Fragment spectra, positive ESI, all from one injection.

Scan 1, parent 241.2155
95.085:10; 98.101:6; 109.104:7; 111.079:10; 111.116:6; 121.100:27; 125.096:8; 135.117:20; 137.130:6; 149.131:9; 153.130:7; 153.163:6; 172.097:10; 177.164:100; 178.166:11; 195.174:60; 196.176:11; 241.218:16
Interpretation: Main product ions: 195.174 C13H23O+, 177.164 C13H21+, 125.096 C8H13O+, 121.100 C9H13+, 111.116 C8H15+, 95.085 C7H11+. Ion formula C15H29O2+; adduct and structure open. Estimated probability 0.97. Eluted at 8.6 min.

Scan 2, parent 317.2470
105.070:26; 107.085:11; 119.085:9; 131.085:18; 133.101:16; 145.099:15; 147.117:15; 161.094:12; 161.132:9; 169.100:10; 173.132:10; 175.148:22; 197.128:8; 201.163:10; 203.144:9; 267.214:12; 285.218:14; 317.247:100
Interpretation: Ion formula C21H33O2+; adduct and structure open. Estimated probability 0.99. Eluted at 8.9 min.
Chance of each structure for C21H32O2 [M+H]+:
- 0.10 5beta-pregnan-3,20-dione, CC(=O)C1CCC2C3CCC4CC(=O)CCC4(C)C3CCC12C
- 0.04 C=CC12CCC(O)CC1=CCC1C2CCC2(C)C(OC)CCC12
- 0.86 none of these

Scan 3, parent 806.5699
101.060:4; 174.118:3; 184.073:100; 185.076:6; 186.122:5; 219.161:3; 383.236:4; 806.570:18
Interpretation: Level 3: PC 38:6 | C46H80NO8P | [M+H]+. Eluted at 9.3 min.

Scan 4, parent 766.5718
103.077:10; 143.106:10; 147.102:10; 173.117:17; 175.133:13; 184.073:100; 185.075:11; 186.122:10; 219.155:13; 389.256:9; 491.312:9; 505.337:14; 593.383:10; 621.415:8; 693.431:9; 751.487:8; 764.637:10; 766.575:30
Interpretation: Level 3: PC O-36:5 | C44H80NO7P | [M+H]+. Eluted at 10.3 min.

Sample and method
Source: Cyanobacteria
MS platform: maXis
Study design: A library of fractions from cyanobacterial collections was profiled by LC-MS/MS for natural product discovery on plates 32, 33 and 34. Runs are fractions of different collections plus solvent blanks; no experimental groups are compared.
Title: Cyanobacteria Plate 32 33 34
MassIVE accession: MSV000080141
